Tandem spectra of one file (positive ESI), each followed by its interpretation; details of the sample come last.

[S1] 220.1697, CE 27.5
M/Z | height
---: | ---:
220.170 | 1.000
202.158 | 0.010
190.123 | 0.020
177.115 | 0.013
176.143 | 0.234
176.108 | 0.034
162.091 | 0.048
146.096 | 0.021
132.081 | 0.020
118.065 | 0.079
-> Likely formula C14H21NO ([M+H]+, ion C14H22NO+).
Peak formulas, by exact mass: 220.170 precursor; 190.123 C12H16NO+ loss of C2H6; 176.143 C12H18N+ loss of C2H4O; 176.108 C11H14NO+ loss of C3H8; 162.091 C10H12NO+ loss of C4H10; 146.096 C10H12N+ loss of C4H10O; 132.081 C9H10N+ loss of C5H12O; 118.065 C8H8N+
Ranked candidates for C14H21NO [M+H]+: 4-(4-butylphenyl)morpholine, CCCCc1ccc(N2CCOCC2)cc1 0.14; 4-[4-(2-methylpropyl)phenyl]morpholine, CC(C)Cc1ccc(N2CCOCC2)cc1 0.05; 4-[3-(2-methylpropyl)phenyl]morpholine, CC(C)Cc1cccc(N2CCOCC2)c1 0.04; not listed 0.77

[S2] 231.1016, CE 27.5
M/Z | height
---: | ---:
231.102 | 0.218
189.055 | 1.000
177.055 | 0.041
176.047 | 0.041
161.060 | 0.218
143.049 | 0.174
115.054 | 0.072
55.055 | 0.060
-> Composition C14H15O3+; not identified further.
Peak formulas, by exact mass: 231.102 precursor; 189.055 C11H9O3+ loss of C3H6; 177.055 C10H9O3+ loss of C4H6; 161.060 C10H9O2+ loss of C4H6O; 143.049 C10H7O+ loss of C4H8O2; 115.054 C9H7+; 55.055 C4H7+

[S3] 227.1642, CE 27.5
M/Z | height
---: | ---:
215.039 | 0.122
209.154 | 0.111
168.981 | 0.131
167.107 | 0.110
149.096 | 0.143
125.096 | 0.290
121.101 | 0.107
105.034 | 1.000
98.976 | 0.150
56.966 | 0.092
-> Composition C13H23O3+; not identified further.
Peak formulas, by exact mass: 209.154 C13H21O2+ loss of H2O; 167.107 C10H15O2+ loss of C3H8O; 149.096 C10H13O+ loss of C3H10O2; 125.096 C8H13O+; 121.101 C9H13+; 105.034 C7H5O+

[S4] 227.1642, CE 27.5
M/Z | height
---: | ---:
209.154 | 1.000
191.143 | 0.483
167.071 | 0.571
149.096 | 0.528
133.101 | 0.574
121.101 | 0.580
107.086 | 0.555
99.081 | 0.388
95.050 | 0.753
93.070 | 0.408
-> Composition C13H23O3+; not identified further.
Peak formulas, by exact mass: 209.154 C13H21O2+ loss of H2O; 191.143 C13H19O+ loss of 2 H2O; 149.096 C10H13O+ loss of C3H10O2; 133.101 C10H13+ loss of C3H10O3; 121.101 C9H13+; 107.086 C8H11+; 99.081 C6H11O+; 95.050 C6H7O+; 93.070 C7H9+

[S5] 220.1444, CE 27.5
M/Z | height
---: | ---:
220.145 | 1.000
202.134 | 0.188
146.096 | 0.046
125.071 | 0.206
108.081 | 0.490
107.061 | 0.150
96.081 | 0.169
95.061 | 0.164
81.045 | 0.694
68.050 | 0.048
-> Likely formula C12H17N3O ([M+H]+, ion C12H18N3O+).
Peak formulas, by exact mass: 220.145 precursor; 202.134 C12H16N3+ loss of H2O; 146.096 C10H12N+ loss of C2H6N2O; 125.071 C6H9N2O+ loss of C6H9N; 108.081 C7H10N+; 107.061 C6H7N2+; 96.081 C6H10N+; 95.061 C5H7N2+; 81.045 C4H5N2+; 68.050 C4H6N+

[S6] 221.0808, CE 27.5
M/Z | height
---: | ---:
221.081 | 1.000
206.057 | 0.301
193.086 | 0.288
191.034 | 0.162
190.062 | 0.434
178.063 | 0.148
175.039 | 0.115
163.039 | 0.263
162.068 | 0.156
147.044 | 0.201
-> Composition C12H13O4+; not identified further.
Peak formulas, by exact mass: 221.081 precursor; 206.057 C11H10O4+•; 193.086 C11H13O3+ loss of CO; 191.034 C10H7O4+ loss of C2H6; 190.062 C11H10O3+•; 178.063 C10H10O3+•; 175.039 C10H7O3+ loss of C2H6O; 163.039 C9H7O3+ loss of C3H6O; 162.068 C10H10O2+•; 147.044 C9H7O2+ loss of C3H6O2

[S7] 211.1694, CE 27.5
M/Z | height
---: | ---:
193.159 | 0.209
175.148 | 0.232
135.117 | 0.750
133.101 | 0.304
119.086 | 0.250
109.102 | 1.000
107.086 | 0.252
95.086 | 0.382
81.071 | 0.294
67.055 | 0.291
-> Composition C13H23O2+; not identified further.
Peak formulas, by exact mass: 193.159 C13H21O+ loss of H2O; 175.148 C13H19+ loss of 2 H2O; 135.117 C10H15+ loss of C3H8O2; 133.101 C10H13+ loss of C3H10O2; 109.102 C8H13+; 107.086 C8H11+; 95.086 C7H11+; 81.071 C6H9+; 67.055 C5H7+

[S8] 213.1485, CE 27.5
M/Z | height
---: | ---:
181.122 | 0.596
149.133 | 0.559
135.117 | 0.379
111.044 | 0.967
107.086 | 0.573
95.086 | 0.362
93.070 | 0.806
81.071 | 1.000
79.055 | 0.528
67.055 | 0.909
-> Composition C12H21O3+; not identified further.
Peak formulas, by exact mass: 181.122 C11H17O2+ loss of CH4O; 149.133 C11H17+ loss of CH2O2 + H2O; 135.117 C10H15+ loss of C2H6O3; 111.044 C6H7O2+; 107.086 C8H11+; 95.086 C7H11+; 93.070 C7H9+; 81.071 C6H9+; 79.055 C6H7+; 67.055 C5H7+
Ranked candidates for C12H22O4 [M+H-H2O]+: Dodecanedioic acid, O=C(O)CCCCCCCCCCC(=O)O 0.13; not listed 0.87

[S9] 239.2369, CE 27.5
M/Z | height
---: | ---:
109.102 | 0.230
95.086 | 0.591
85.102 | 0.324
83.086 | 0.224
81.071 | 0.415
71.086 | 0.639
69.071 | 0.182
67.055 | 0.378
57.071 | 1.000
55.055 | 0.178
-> Composition C16H31O+; not identified further. Class: Fatty Acyls.
Peak formulas, by exact mass: 109.102 C8H13+; 95.086 C7H11+; 85.102 C6H13+; 83.086 C6H11+; 81.071 C6H9+; 71.086 C5H11+; 69.071 C5H9+; 67.055 C5H7+; 57.071 C4H9+; 55.055 C4H7+

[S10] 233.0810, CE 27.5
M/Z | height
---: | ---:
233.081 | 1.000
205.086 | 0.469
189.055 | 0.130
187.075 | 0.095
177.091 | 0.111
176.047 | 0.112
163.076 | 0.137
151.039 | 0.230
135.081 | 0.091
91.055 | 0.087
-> Composition C13H13O4+; not identified further.
Peak formulas, by exact mass: 233.081 precursor; 205.086 C12H13O3+ loss of CO; 189.055 C11H9O3+ loss of C2H4O; 187.075 C12H11O2+ loss of CH2O2; 177.091 C11H13O2+ loss of C2O2; 176.047 C10H8O3+•; 163.076 C10H11O2+ loss of C3H2O2; 151.039 C8H7O3+ loss of C5H6O; 135.081 C9H11O+ loss of C4H2O3; 91.055 C7H7+
Ranked candidates for C13H14O5 [M+H-H2O]+: Citrinin, CC1=C2C(=COC(C)C2C)C(=O)C(C(=O)O)=C1O 0.17; not listed 0.83

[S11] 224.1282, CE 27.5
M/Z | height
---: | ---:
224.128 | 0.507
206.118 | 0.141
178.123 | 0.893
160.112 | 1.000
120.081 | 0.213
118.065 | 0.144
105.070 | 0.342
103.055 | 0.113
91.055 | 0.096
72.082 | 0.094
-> Composition C12H18NO3+; not identified further. Class: Carboxylic acids and derivatives.
Peak formulas, by exact mass: 224.128 precursor; 206.118 C12H16NO2+ loss of H2O; 178.123 C11H16NO+ loss of CH2O2; 160.112 C11H14N+ loss of CH2O2 + H2O; 120.081 C8H10N+; 118.065 C8H8N+; 105.070 C8H9+; 103.055 C8H7+; 91.055 C7H7+; 72.082 C4H10N+

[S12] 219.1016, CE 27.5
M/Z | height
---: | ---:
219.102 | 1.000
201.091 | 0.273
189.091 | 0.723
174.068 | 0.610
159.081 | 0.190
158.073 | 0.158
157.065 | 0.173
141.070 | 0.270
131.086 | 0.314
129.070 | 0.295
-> Composition C13H15O3+; not identified further.
Peak formulas, by exact mass: 219.102 precursor; 201.091 C13H13O2+ loss of H2O; 189.091 C12H13O2+ loss of CH2O; 174.068 C11H10O2+•; 159.081 C11H11O+ loss of C2H4O2; 158.073 C11H10O+•; 157.065 C11H9O+ loss of C2H6O2; 141.070 C11H9+ loss of C2H6O3; 131.086 C10H11+ loss of C3H4O3; 129.070 C10H9+ loss of C3H6O3

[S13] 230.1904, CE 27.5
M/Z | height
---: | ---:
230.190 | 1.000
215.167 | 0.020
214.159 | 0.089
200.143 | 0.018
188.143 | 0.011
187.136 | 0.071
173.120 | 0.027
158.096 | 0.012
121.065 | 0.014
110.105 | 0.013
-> Composition C16H24N+; not identified further.
Peak formulas, by exact mass: 230.190 precursor; 215.167 C15H21N+•; 214.159 C15H20N+ loss of CH4; 200.143 C14H18N+ loss of C2H6; 188.143 C13H18N+ loss of C3H6; 187.136 C13H17N+•; 173.120 C12H15N+•; 158.096 C11H12N+ loss of C5H12

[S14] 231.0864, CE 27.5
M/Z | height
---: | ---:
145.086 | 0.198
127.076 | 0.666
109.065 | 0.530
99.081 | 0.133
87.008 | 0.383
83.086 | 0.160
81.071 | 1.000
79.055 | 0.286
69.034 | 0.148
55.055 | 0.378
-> Composition C10H15O6+; not identified further.
Peak formulas, by exact mass: 145.086 C7H13O3+ loss of C3H2O3; 127.076 C7H11O2+; 109.065 C7H9O+; 99.081 C6H11O+; 87.008 C3H3O3+; 83.086 C6H11+; 81.071 C6H9+; 79.055 C6H7+; 69.034 C4H5O+; 55.055 C4H7+

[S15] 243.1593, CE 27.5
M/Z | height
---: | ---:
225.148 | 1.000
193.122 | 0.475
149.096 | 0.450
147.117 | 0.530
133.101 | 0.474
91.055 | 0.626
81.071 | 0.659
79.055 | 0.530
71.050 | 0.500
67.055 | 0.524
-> Likely formula C13H22O4 ([M+H]+, ion C13H23O4+).
Peak formulas, by exact mass: 225.148 C13H21O3+ loss of H2O; 193.122 C12H17O2+ loss of CH6O2; 149.096 C10H13O+ loss of C3H10O3; 147.117 C11H15+ loss of C2H8O4; 133.101 C10H13+; 91.055 C7H7+; 81.071 C6H9+; 79.055 C6H7+; 71.050 C4H7O+; 67.055 C5H7+

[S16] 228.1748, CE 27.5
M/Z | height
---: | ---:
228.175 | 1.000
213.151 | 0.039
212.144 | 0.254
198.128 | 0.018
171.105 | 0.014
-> Likely formula C16H21N ([M+H]+, ion C16H22N+). Class: Quinolines and derivatives.
Peak formulas, by exact mass: 228.175 precursor; 213.151 C15H19N+•; 212.144 C15H18N+ loss of CH4; 198.128 C14H16N+ loss of C2H6

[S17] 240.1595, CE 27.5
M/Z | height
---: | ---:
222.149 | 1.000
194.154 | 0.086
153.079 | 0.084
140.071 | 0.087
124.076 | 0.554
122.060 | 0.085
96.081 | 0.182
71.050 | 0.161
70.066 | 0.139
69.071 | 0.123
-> Likely formula C13H21NO3 ([M+H]+, ion C13H22NO3+).
Peak formulas, by exact mass: 222.149 C13H20NO2+ loss of H2O; 194.154 C12H20NO+ loss of CH2O2; 140.071 C7H10NO2+; 124.076 C7H10NO+; 122.060 C7H8NO+; 96.081 C6H10N+; 71.050 C4H7O+; 70.066 C4H8N+; 69.071 C5H9+

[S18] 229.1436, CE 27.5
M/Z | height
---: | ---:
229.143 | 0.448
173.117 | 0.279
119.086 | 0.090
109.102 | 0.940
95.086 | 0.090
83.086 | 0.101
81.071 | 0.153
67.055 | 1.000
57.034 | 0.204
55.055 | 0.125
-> Likely formula C12H20O4 ([M+H]+, ion C12H21O4+).
Peak formulas, by exact mass: 229.143 precursor; 173.117 C9H17O3+ loss of C3H4O; 119.086 C9H11+; 109.102 C8H13+; 95.086 C7H11+; 83.086 C6H11+; 81.071 C6H9+; 67.055 C5H7+; 57.034 C3H5O+; 55.055 C4H7+

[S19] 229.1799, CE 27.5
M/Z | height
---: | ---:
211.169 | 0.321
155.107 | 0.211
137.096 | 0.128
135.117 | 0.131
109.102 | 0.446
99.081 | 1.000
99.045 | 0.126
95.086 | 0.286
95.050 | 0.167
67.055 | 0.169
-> Likely formula C13H24O3 ([M+H]+, ion C13H25O3+).
Peak formulas, by exact mass: 211.169 C13H23O2+ loss of H2O; 155.107 C9H15O2+ loss of C4H10O; 135.117 C10H15+ loss of C3H10O3; 109.102 C8H13+; 99.081 C6H11O+; 99.045 C5H7O2+; 95.086 C7H11+; 95.050 C6H7O+; 67.055 C5H7+

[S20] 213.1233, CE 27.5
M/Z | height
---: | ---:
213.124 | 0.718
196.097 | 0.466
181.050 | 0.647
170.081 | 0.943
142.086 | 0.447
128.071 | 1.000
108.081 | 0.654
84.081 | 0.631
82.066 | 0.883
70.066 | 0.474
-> Tentative composition C10H17N2O3+.
Peak formulas, by exact mass: 213.124 precursor; 196.097 C10H14NO3+ loss of NH3; 170.081 C8H12NO3+ loss of C2H5N; 142.086 C7H12NO2+ loss of C3H5NO; 128.071 C6H10NO2+ loss of C4H7NO; 108.081 C7H10N+; 84.081 C5H10N+; 82.066 C5H8N+; 70.066 C4H8N+

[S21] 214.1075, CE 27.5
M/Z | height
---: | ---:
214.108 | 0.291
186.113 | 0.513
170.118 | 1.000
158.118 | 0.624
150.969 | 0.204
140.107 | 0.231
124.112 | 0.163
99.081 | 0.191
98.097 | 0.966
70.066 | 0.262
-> Likely formula C10H15NO4 ([M+H]+, ion C10H16NO4+).
Peak formulas, by exact mass: 214.108 precursor; 186.113 C9H16NO3+ loss of CO; 170.118 C9H16NO2+ loss of CO2; 158.118 C8H16NO2+ loss of C2O2; 140.107 C8H14NO+ loss of C2H2O3; 124.112 C8H14N+ loss of C2H2O4; 99.081 C6H11O+; 98.097 C6H12N+; 70.066 C4H8N+

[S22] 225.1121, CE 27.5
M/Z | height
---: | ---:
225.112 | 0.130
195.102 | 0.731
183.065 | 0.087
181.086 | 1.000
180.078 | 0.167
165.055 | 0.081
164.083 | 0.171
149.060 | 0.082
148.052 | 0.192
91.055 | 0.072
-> Composition C12H17O4+; not identified further.
Peak formulas, by exact mass: 225.112 precursor; 195.102 C11H15O3+ loss of CH2O; 183.065 C9H11O4+ loss of C3H6; 181.086 C10H13O3+ loss of C2H4O; 180.078 C10H12O3+•; 165.055 C9H9O3+ loss of C3H8O; 164.083 C10H12O2+•; 149.060 C9H9O2+ loss of C3H8O2; 148.052 C9H8O2+•; 91.055 C7H7+

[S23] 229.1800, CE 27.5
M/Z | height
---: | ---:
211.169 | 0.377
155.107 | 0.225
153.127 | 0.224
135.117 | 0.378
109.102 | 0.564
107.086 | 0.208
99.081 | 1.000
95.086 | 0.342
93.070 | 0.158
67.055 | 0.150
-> Likely formula C13H24O3 ([M+H]+, ion C13H25O3+).
Peak formulas, by exact mass: 211.169 C13H23O2+ loss of H2O; 155.107 C9H15O2+ loss of C4H10O; 153.127 C10H17O+ loss of C3H8O2; 135.117 C10H15+ loss of C3H10O3; 109.102 C8H13+; 107.086 C8H11+; 99.081 C6H11O+; 95.086 C7H11+; 93.070 C7H9+; 67.055 C5H7+

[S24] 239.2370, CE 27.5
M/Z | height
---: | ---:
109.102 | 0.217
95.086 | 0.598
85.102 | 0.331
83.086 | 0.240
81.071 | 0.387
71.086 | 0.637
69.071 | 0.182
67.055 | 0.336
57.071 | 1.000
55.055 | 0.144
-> Composition C16H31O+; not identified further. Class: Fatty Acyls.
Peak formulas, by exact mass: 109.102 C8H13+; 95.086 C7H11+; 85.102 C6H13+; 83.086 C6H11+; 81.071 C6H9+; 71.086 C5H11+; 69.071 C5H9+; 67.055 C5H7+; 57.071 C4H9+; 55.055 C4H7+

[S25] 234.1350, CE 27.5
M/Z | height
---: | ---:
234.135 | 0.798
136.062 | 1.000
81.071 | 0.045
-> Likely formula C11H15N5O ([M+H]+, ion C11H16N5O+). Class: Imidazopyrimidines.
Peak formulas, by exact mass: 234.135 precursor; 136.062 C5H6N5+ loss of C6H10O; 81.071 C6H9+
Ranked candidates for C11H15N5O [M+H]+: 9-(5-ethyloxolan-2-yl)purin-6-amine, CCC1CCC(n2cnc3c(N)ncnc32)O1 0.04; 9-[(2R,4S,5R)-4,5-dimethyloxolan-2-yl]purin-6-amine, CC1CC(n2cnc3c(N)ncnc32)OC1C 0.04; 9-[(5R)-3,5-dimethyloxolan-2-yl]purin-6-amine, CC1CC(C)C(n2cnc3c(N)ncnc32)O1 0.03; not listed 0.89

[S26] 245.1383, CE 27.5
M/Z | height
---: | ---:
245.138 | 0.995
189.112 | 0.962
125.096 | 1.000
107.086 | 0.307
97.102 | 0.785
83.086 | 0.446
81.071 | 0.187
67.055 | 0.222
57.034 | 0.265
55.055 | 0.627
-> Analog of Diethyl 2-methyl-3-oxosuccinate (CCOC(=O)C(=O)C(C)C(=O)OCC); mass difference +42.0470, +C3H6. So [M+H]+ of C12H20O5. The formula is firmer than the structure.
Peak formulas, by exact mass: 245.138 precursor; 189.112 C9H17O4+ loss of C3H4O; 125.096 C8H13O+; 107.086 C8H11+; 97.102 C7H13+; 83.086 C6H11+; 81.071 C6H9+; 67.055 C5H7+; 57.034 C3H5O+; 55.055 C4H7+

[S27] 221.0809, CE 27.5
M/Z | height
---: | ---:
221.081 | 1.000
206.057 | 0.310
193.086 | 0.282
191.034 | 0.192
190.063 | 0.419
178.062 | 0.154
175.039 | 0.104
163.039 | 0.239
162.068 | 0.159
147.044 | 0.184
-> Composition C12H13O4+; not identified further.
Peak formulas, by exact mass: 221.081 precursor; 206.057 C11H10O4+•; 193.086 C11H13O3+ loss of CO; 191.034 C10H7O4+ loss of C2H6; 190.063 C11H10O3+•; 178.062 C10H10O3+•; 175.039 C10H7O3+ loss of C2H6O; 163.039 C9H7O3+ loss of C3H6O; 162.068 C10H10O2+•; 147.044 C9H7O2+ loss of C3H6O2

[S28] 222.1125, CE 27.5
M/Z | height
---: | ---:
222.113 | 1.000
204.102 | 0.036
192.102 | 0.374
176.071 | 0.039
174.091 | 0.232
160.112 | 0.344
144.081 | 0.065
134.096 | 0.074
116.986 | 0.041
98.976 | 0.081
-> Composition C12H16NO3+; not identified further.
Peak formulas, by exact mass: 222.113 precursor; 204.102 C12H14NO2+ loss of H2O; 192.102 C11H14NO2+ loss of CH2O; 176.071 C10H10NO2+ loss of C2H6O; 174.091 C11H12NO+ loss of CH4O2; 160.112 C11H14N+ loss of CH2O3; 144.081 C10H10N+ loss of C2H6O3; 134.096 C9H12N+ loss of C3H4O3

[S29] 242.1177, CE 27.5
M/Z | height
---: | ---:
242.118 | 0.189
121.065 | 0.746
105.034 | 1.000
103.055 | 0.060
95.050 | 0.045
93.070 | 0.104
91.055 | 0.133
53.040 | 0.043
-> Composition C15H16NO2+; not identified further. Class: Phenols.
Peak formulas, by exact mass: 242.118 precursor; 121.065 C8H9O+; 105.034 C7H5O+; 103.055 C8H7+; 95.050 C6H7O+; 93.070 C7H9+; 91.055 C7H7+; 53.040 C4H5+

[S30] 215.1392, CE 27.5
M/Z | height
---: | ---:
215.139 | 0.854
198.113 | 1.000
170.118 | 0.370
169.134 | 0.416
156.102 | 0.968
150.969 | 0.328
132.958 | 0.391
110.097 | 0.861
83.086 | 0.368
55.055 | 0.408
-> Likely formula C10H18N2O3 ([M+H]+, ion C10H19N2O3+). Class: Carboxylic acids and derivatives.
Peak formulas, by exact mass: 215.139 precursor; 198.113 C10H16NO3+ loss of NH3; 170.118 C9H16NO2+ loss of CH3NO; 169.134 C9H17N2O+ loss of CH2O2; 156.102 C8H14NO2+ loss of C2H5NO; 110.097 C7H12N+; 83.086 C6H11+; 55.055 C4H7+

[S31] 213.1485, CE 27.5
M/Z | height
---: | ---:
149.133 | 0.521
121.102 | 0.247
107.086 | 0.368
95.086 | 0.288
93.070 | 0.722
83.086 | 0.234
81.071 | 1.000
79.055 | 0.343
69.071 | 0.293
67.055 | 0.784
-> Composition C12H21O3+; not identified further.
Peak formulas, by exact mass: 149.133 C11H17+ loss of CH2O2 + H2O; 121.102 C9H13+ loss of C3H8O3; 107.086 C8H11+; 95.086 C7H11+; 93.070 C7H9+; 83.086 C6H11+; 81.071 C6H9+; 79.055 C6H7+; 69.071 C5H9+; 67.055 C5H7+
Ranked candidates for C12H22O4 [M+H-H2O]+: Dodecanedioic acid, O=C(O)CCCCCCCCCCC(=O)O 0.13; not listed 0.87

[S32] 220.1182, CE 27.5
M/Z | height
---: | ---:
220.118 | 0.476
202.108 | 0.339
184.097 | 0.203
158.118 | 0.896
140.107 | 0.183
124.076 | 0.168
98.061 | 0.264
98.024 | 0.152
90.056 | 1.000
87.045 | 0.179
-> Likely formula C9H17NO5 ([M+H]+, ion C9H18NO5+).
Peak formulas, by exact mass: 220.118 precursor; 202.108 C9H16NO4+ loss of H2O; 184.097 C9H14NO3+ loss of 2 H2O; 158.118 C8H16NO2+ loss of CH2O3; 140.107 C8H14NO+ loss of CH4O4; 124.076 C7H10NO+ loss of C2H8O4; 98.061 C5H8NO+; 98.024 C4H4NO2+; 90.056 C3H8NO2+; 87.045 C4H7O2+
Ranked candidates for C9H17NO5 [M+H]+: pantothenic acid, CC(C)(CO)C(O)C(=O)NCCC(=O)O 0.26; not listed 0.74

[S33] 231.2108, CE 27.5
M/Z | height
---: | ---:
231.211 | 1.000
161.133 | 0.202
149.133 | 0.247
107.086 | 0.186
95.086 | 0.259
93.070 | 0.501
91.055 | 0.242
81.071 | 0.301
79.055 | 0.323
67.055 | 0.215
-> Composition C17H27+; not identified further.
Peak formulas, by exact mass: 231.211 precursor; 161.133 C12H17+ loss of C5H10; 149.133 C11H17+ loss of C6H10; 107.086 C8H11+; 95.086 C7H11+; 93.070 C7H9+; 91.055 C7H7+; 81.071 C6H9+; 79.055 C6H7+; 67.055 C5H7+

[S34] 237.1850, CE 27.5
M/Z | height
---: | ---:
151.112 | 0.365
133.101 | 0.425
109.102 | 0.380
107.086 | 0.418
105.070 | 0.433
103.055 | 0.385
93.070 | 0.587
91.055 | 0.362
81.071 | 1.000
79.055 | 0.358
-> Composition C15H25O2+; not identified further.
Peak formulas, by exact mass: 151.112 C10H15O+ loss of C5H10O; 133.101 C10H13+; 109.102 C8H13+; 107.086 C8H11+; 105.070 C8H9+; 103.055 C8H7+; 93.070 C7H9+; 91.055 C7H7+; 81.071 C6H9+; 79.055 C6H7+

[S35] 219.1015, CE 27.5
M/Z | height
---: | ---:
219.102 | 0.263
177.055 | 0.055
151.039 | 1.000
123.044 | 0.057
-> Composition C13H15O3+; not identified further.
Peak formulas, by exact mass: 219.102 precursor; 177.055 C10H9O3+ loss of C3H6; 151.039 C8H7O3+ loss of C5H8; 123.044 C7H7O2+ loss of C6H8O

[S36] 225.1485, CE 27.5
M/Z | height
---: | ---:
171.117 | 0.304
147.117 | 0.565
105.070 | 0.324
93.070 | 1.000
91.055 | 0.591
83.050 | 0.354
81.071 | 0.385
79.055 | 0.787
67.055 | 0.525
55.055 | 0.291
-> Composition C13H21O3+; not identified further.
Peak formulas, by exact mass: 171.117 C13H15+ loss of 3 H2O; 147.117 C11H15+ loss of C2H6O3; 105.070 C8H9+; 93.070 C7H9+; 91.055 C7H7+; 83.050 C5H7O+; 81.071 C6H9+; 79.055 C6H7+; 67.055 C5H7+; 55.055 C4H7+

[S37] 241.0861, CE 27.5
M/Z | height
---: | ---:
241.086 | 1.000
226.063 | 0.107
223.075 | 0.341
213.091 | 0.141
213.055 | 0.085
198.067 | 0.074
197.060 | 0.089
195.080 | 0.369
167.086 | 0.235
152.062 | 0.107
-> Likely formula C15H12O3 ([M+H]+, ion C15H13O3+).
Peak formulas, by exact mass: 241.086 precursor; 226.063 C14H10O3+•; 223.075 C15H11O2+ loss of H2O; 213.091 C14H13O2+ loss of CO; 213.055 C13H9O3+ loss of C2H4; 198.067 C13H10O2+•; 197.060 C13H9O2+ loss of C2H4O; 195.080 C14H11O+ loss of CH2O2; 167.086 C13H11+ loss of C2H2O3; 152.062 C12H8+•

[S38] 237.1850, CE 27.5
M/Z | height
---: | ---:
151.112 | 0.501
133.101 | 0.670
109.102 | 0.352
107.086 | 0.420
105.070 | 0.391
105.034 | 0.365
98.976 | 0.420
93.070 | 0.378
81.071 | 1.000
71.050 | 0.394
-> Composition C15H25O2+; not identified further.
Peak formulas, by exact mass: 151.112 C10H15O+ loss of C5H10O; 133.101 C10H13+; 109.102 C8H13+; 107.086 C8H11+; 105.070 C8H9+; 105.034 C7H5O+; 93.070 C7H9+; 81.071 C6H9+; 71.050 C4H7O+

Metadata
Study organism: Coffea arabica
Mass spectrometer: Q Exactive
Project: Reference metabolome of Coffea arabica, several tissues, redundant spectra removed
